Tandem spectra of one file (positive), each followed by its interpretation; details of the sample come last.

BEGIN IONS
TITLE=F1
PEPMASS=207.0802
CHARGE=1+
56.050 17 C3H6N+ (loss of C4H9NO3S)
70.065 5 C4H8N+ (loss of C3H7NO3S)
84.081 7 C5H10N+ (loss of C2H5NO3S)
86.097 9 C5H12N+ (loss of C2H3NO3S)
102.055 9 C4H8NO2+ (loss of C3H7NOS)
104.053 43 C4H10NS+ (loss of C3H5NO3)
111.044 16 C6H7O2+ (loss of CH8N2OS)
113.071 85 C5H9N2O+ (loss of C2H6O2S)
133.032 49 C5H9O2S+ (piece *C(CCSC)C(=O)O)
150.059 100 C5H12NO2S+ (piece *NC(CCSC)C(=O)O)
151.062 5
159.077 51 C6H11N2O3+ (loss of CH4S)
161.075 12 C6H13N2OS+ (loss of CH2O2)
162.055 9
END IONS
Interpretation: Neutral formula C7H14N2O3S ([M+H]+); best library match Glycyl-dl-methionine, SMILES CSCCC(NC(=O)CN)C(=O)O. (Organic acids and derivatives > Carboxylic acids and derivatives). Retention time: 0.4 min.

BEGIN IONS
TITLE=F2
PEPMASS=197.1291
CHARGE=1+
70.066 4
74.097 2
81.070 2
95.049 2
95.061 5 C5H7N2+ (loss of C5H10O2)
106.992 2
109.065 2
110.060 13 C6H8NO+ (loss of C4H9NO)
112.087 3
152.071 100 C8H10NO2+ (loss of C2H7N)
153.074 7
174.985 2
179.107 3
197.129 4 C10H17N2O2+ precursor
END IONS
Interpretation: Composition C10H17N2O2+; not identified further. (p = 0.92). Retention time: 0.7 min.
Ranked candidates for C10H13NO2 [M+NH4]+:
  0.48 phenacetin, CCOc1ccc(NC(C)=O)cc1
  0.04 3,4-Methylenedioxyamphetamine (MDA), CC(N)Cc1ccc2c(c1)OCO2
  0.48 something else

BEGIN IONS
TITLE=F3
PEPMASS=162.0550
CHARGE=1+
84.960 1
116.050 1 C8H6N+ (loss of CH2O2)
134.060 3 C8H8NO+ (loss of CO)
139.983 2
144.045 13 C9H6NO+ (loss of H2O)
145.048 1
162.055 100 C9H8NO2+ precursor
END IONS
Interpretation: Composition C9H8NO2+; not identified further. (p = 1.00). Retention time: 0.8 min.

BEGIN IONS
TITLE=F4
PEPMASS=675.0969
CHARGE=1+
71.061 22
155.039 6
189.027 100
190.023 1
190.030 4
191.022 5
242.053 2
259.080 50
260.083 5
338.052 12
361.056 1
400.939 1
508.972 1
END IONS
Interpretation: Unknown. Retention time: 0.7 min.

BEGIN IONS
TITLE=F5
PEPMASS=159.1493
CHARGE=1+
55.055 4 C4H7+ (loss of C4H12N2O)
60.081 13 C3H10N+ (loss of C5H9NO)
70.066 10 C4H8N+ (loss of C4H11NO)
86.060 12 C4H8NO+ (loss of C4H11N)
86.097 100 C5H12N+ (loss of C3H7NO)
87.100 5
98.060 23
101.060 19
113.071 8
113.964 5
142.087 34
142.123 53 C8H16NO+ (loss of NH3)
143.126 5
159.149 48 C8H19N2O+ precursor
END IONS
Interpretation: Ion C8H19N2O+, likely [M+H]+ of C8H18N2O; structure open. (p = 0.80). Retention time: 0.3 min.
Ranked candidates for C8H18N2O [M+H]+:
  0.22 C3:0 Cadaverine, CCC(=O)NCCCCCN
  0.78 something else

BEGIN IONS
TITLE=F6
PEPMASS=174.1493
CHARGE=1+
60.056 29
70.065 68 C4H8N+ (loss of C5H12O2)
72.081 38 C4H10N+ (loss of C5H10O2)
86.097 92 C5H12N+ (loss of C4H8O2)
87.044 88 C4H7O2+ (loss of C5H13N)
113.071 23
115.076 100 C6H11O2+ (loss of C3H9N)
116.071 34 C5H10NO2+ (loss of C4H10)
118.086 20 C5H12NO2+ (loss of C4H8)
128.071 26
129.103 26
156.138 33 C9H18NO+ (loss of H2O)
159.077 45
174.149 62 C9H20NO2+ precursor
END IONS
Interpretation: Composition C9H20NO2+; not identified further. (p = 0.99). Retention time: 0.4 min.

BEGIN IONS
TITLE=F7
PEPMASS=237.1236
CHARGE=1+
84.045 5
86.097 2
89.060 3
114.055 10
120.081 75 C8H10N+ phenylalanine immonium
121.084 7
142.050 20
164.071 4
166.087 100 C9H12NO2+ (piece *NC(Cc1ccccc1)C(=O)O)
167.090 10
190.123 3
191.118 6 C11H15N2O+ (loss of CH2O2)
192.066 4
237.123 6 C12H17N2O3+ precursor
END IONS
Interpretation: [M+H]+, C12H16N2O3, CC(N)C(=O)NC(Cc1ccccc1)C(=O)O, Ala-phe [level 2]. Retention time: 1.0 min.

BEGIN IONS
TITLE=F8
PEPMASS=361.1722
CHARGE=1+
70.066 36 C4H8N+
72.081 69 C4H10N+
84.045 38 C4H6NO+
84.081 30 C5H10N+
86.097 100 C5H12N+
118.087 31 C5H12NO2+
129.103 48 C6H13N2O+
130.050 27 C5H8NO3+
147.077 49 C5H11N2O3+
175.119 42 C6H15N4O2+ (loss of C8H10O5)
187.145 28 C9H19N2O2+ (loss of C5H6N2O5)
200.140 66 C9H18N3O2+ (loss of C5H7NO5)
201.124 39 C9H17N2O3+ (loss of C5H8N2O4)
216.098 28 C8H14N3O4+ (loss of C6H11NO3)
END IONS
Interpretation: Ion C14H25N4O7+, likely [M+H]+ of C14H24N4O7; structure open. (p = 0.97). Retention time: 0.4 min.

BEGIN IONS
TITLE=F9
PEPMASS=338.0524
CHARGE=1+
71.061 24 C3H7N2+
72.081 5
120.081 16
129.103 15
138.013 5 C5H4N3S+
155.039 100 C5H7N4S+ (loss of C3H9N3O2S2)
182.082 6
189.027 99 C5H9N4S2+ (loss of C3H7N3O2S)
191.023 5
191.118 5
221.129 11
242.053 13 C8H12N5S2+ (loss of H4N2O2S)
259.080 21 C8H15N6S2+ (loss of HNO2S)
260.064 21
END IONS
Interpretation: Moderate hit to famotidine, N=C(N)Nc1nc(CSCCC(=N)NS(N)(=O)=O)cs1; C8H15N7O2S3 as [M+H]+. The formula is firmer than the structure. (Organoheterocyclic compounds / Azoles). Retention time: 1.0 min.

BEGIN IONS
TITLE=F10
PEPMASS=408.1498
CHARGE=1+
70.065 19 C4H8N+
86.097 23 C5H12N+
116.071 59 C5H10NO2+
136.076 52 C8H10NO+
151.039 47 C8H7O3+
178.050 32 C9H8NO3+
179.034 100 C9H7O4+
182.045 19 C8H8NO4+
182.082 30 C9H12NO3+
183.113 17
188.071 30 C11H10NO2+
196.061 26 C9H10NO4+
238.071 23
358.113 23 C15H20NO9+ (loss of CH6O2)
END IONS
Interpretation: Ion C16H26NO11+, likely [M+H]+ of C16H25NO11; structure open. Class: Organooxygen compounds. (p = 0.92). Retention time: 1.1 min.
Ranked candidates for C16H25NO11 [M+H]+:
  0.06 COC1(C(=O)O)CC(O)C(NC(C)=O)C(C(OC(C)=O)C(O)COC(C)=O)O1 (in silico)
  0.03 COC1(C(=O)O)CC(OC(C)=O)C(NC(C)=O)C(C(O)C(O)COC(C)=O)O1
  0.03 COC(COC(C)=O)C(OC(C)=O)C1OC(O)(C(=O)O)CC(O)C1NC(C)=O (in silico)
  0.88 something else

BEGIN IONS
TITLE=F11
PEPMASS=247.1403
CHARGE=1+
60.056 30
70.066 15 C4H8N+ (loss of C5H11N3O4)
72.081 12 C4H10N+ (loss of C5H9N3O4)
98.097 10 C6H12N+ (loss of C3H7N3O4)
112.087 5 C5H10N3+ (loss of C4H9NO4)
114.103 6 C5H12N3+ (loss of C4H7NO4)
130.098 30 C5H12N3O+ (loss of C4H7NO3)
142.087 48 C7H12NO2+ (loss of C2H7N3O2)
144.102 5 C7H14NO2+ (loss of C2H5N3O2)
158.093 8 C6H12N3O2+ (loss of C3H7NO2)
175.119 14 C6H15N4O2+ (loss of C3H4O2)
188.092 15 C8H14NO4+ (loss of CH5N3)
230.114 7 C9H16N3O4+ (loss of NH3)
247.140 100 C9H19N4O4+ precursor
END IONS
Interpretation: Ion C9H19N4O4+, likely [M+H]+ of C9H18N4O4; structure open. (p = 0.98). Retention time: 0.3 min.
Ranked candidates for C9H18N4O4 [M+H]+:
  0.47 Octopine, CC(NC(CCCNC(=N)N)C(=O)O)C(=O)O
  0.53 something else

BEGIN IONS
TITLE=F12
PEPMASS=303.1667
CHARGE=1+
72.081 21 C4H10N+
86.097 100 C5H12N+
87.055 19 C3H7N2O+
127.051 29 C5H7N2O2+ (loss of C7H16N2O3)
132.102 23 C6H14NO2+ (loss of C6H9N3O3)
143.118 21 C7H15N2O+ (loss of C5H8N2O4)
144.077 14 C5H10N3O2+ (loss of C7H13NO3)
172.072 22 C6H10N3O3+ (loss of C6H13NO2)
185.165 26 C10H21N2O+ (loss of C2H2N2O4)
189.124 26 C8H17N2O3+ (loss of C4H6N2O2)
223.108 32 C11H15N2O3+ (loss of CH8N2O2)
240.134 19 C11H18N3O3+ (loss of CH5NO2)
269.113 17
285.156 12 C12H21N4O4+ (loss of H2O)
END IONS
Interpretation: Ion C12H23N4O5+, likely [M+H]+ of C12H22N4O5; structure open. (p = 1.00). Retention time: 0.7 min.
Ranked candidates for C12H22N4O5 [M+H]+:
  0.11 Asn-Gly-Ile, CCC(C)C(NC(=O)CNC(=O)C(N)CC(N)=O)C(=O)O
  0.06 Asn-Gly-Leu, CC(C)CC(NC(=O)CNC(=O)C(N)CC(N)=O)C(=O)O
  0.83 something else

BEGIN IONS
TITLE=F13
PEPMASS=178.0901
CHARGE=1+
58.065 5 C3H8N+ (loss of C4H8O2S)
61.011 4 C2H5S+ (loss of C5H11NO2)
70.065 6 C4H8N+ (loss of C3H8O2S)
84.081 20 C5H10N+ (loss of C2H6O2S)
86.097 8 C5H12N+ (loss of C2H4O2S)
87.026 7 C4H7S+ (loss of C3H9NO2)
87.044 3
102.055 8 C4H8NO2+ (loss of C3H8S)
130.087 21 C6H12NO2+ (loss of CH4S)
131.126 3
132.085 26 C6H14NS+ (loss of CH2O2)
133.032 100 C5H9O2S+ (loss of C2H7N)
134.036 5
178.090 29 C7H16NO2S+ precursor
END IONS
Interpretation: Ion C7H16NO2S+, likely [M+H]+ of C7H15NO2S; structure open. (p = 0.99). Retention time: 0.4 min.
Ranked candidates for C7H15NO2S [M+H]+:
  0.35 2-(dimethylamino)-4-methylsulfanylbutanoic acid, CSCCC(C(=O)O)N(C)C
  0.06 2-(ethylamino)-4-methylsulfanylbutanoic acid, CCNC(CCSC)C(=O)O
  0.59 something else

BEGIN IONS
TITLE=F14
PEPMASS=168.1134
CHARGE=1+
74.006 6
78.967 50
95.060 100 C5H7N2+ (loss of C3H7NO)
107.049 13 C7H7O+ (loss of CH7N3)
112.087 36 C5H10N3+ (loss of C3H4O)
120.012 24
128.020 13
146.030 8
150.055 16
150.103 24 C8H12N3+ (loss of H2O)
150.988 9
151.087 7 C8H11N2O+ (loss of NH3)
152.071 17
168.113 48 C8H14N3O+ precursor
END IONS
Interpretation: Ion C8H14N3O+, likely [M+H]+ of C8H13N3O; structure open. (p = 0.90). Retention time: 0.3 min.
Ranked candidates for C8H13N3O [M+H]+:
  0.11 N-[2-(1H-imidazol-5-yl)ethyl]propanamide, CCC(=O)NCCc1cnc[nH]1 (in silico)
  0.89 something else

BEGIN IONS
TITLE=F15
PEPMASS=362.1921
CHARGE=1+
70.065 12 C4H8N+
72.081 19 C4H10N+
74.060 18 C3H8NO+
84.045 17 C4H6NO+
86.097 100 C5H12N+
102.055 18 C4H8NO2+
118.086 12 C5H12NO2+
120.066 59 C4H10NO3+
129.066 14 C5H9N2O2+
187.145 49 C9H19N2O2+ (loss of C6H9NO5)
196.145 12 C10H18N3O+ (loss of C5H10O6)
197.129 36 C10H17N2O2+ (loss of C5H11NO5)
201.124 79 C9H17N2O3+ (loss of C6H11NO4)
215.139 47 C10H19N2O3+ (loss of C5H9NO4)
END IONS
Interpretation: Ion C15H28N3O7+, likely [M+H]+ of C15H27N3O7; structure open. (p = 0.99). Retention time: 0.5 min.

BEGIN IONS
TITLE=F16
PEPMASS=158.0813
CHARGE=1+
70.065 4 C4H8N+ (loss of C3H4O3)
84.045 19 C4H6NO+ (loss of C3H6O2)
98.060 4 C5H8NO+ (loss of C2H4O2)
100.076 11 C5H10NO+ (loss of C2H2O2)
106.992 3
112.076 75 C6H10NO+ (loss of CH2O2)
113.079 5
113.964 5
125.003 4
128.951 3
130.050 3
130.087 4 C6H12NO2+ (loss of CO)
140.071 3
158.081 100 C7H12NO3+ precursor
END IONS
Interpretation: Ion C7H12NO3+, likely [M+H]+ of C7H11NO3; structure open. (p = 0.86). Retention time: 0.5 min.
Ranked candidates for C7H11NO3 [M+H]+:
  0.16 1-ethyl-5-oxopyrrolidine-2-carboxylic acid, CCN1C(=O)CCC1C(=O)O
  0.03 N-acetylproline, CC(=O)N1CCCC1C(=O)O
  0.81 something else

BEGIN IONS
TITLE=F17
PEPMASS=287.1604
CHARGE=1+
70.066 12 C4H8N+
84.081 100 C5H10N+
85.084 8
86.097 19 C5H12N+
116.071 8 C5H10NO2+ (loss of C8H13NO3)
127.087 8 C6H11N2O+ (loss of C7H12O4)
129.103 5 C6H13N2O+ (loss of C7H10O4)
130.087 13 C6H12NO2+ (loss of C7H11NO3)
173.092 5 C7H13N2O3+ (loss of C6H10O2)
175.119 6
223.144 9 C12H19N2O2+ (loss of CH2O2 + H2O)
226.893 8
241.155 35 C12H21N2O3+ (loss of CH2O2)
287.161 20 C13H23N2O5+ precursor
END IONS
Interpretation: Composition C13H23N2O5+; not identified further. (p = 0.99). Retention time: 1.2 min.

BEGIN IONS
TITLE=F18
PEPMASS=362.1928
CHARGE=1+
72.081 26 C4H10N+
74.060 38 C3H8NO+
84.045 15 C4H6NO+
86.097 100 C5H12N+
132.102 90 C6H14NO2+
140.071 60 C7H10NO2+
150.059 25
168.066 19 C8H10NO3+ (loss of C7H18N2O4)
185.093 29 C8H13N2O3+ (loss of C7H15NO4)
187.108 67 C8H15N2O3+ (loss of C7H13NO4)
197.129 14 C10H17N2O2+ (loss of C5H11NO5)
203.103 64 C8H15N2O4+ (loss of C7H13NO3)
215.103 15 C9H15N2O4+ (loss of C6H13NO3)
231.097 43 C9H15N2O5+ (loss of C6H13NO2)
END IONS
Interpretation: Ion C15H28N3O7+, likely [M+H]+ of C15H27N3O7; structure open. (p = 0.94). Retention time: 1.1 min.

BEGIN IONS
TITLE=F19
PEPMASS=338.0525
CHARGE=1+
71.061 23 C3H7N2+
155.039 16 C5H7N4S+ (piece *Cc1csc(N=C(N)N)n1)
189.027 100 C5H9N4S2+ (piece *SCc1csc(N=C(N)N)n1)
190.031 5
191.022 5
242.053 1
259.080 20 C8H15N6S2+ (piece *N=C(N)CCSCc1csc(N=C(N)N)n1)
260.084 2
261.075 1
END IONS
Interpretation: Best structure, with high confidence: famotidine, NC(N)=Nc1nc(CSCCC(N)=NS(N)(=O)=O)cs1 (C8H15N7O2S3, [M+H]+). Class: Azoles. (p = 0.95). Retention time: 0.6 min.
Ranked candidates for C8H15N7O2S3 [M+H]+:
  0.95 famotidine, NC(N)=Nc1nc(CSCCC(N)=NS(N)(=O)=O)cs1
  0.05 something else

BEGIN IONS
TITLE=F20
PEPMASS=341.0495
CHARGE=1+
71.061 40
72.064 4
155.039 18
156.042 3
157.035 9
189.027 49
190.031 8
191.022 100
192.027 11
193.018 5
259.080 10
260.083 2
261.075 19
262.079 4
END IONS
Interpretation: No annotation. Retention time: 0.6 min.

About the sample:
Source: Homo sapiens
MS platform: Q Exactive
Preparation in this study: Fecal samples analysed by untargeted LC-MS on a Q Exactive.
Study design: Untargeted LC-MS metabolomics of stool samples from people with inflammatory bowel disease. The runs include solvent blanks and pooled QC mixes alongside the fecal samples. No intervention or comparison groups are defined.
Clinical group: inflammatory bowel disease
Material: feces
Title: IBD Stool Samples Metabolomics
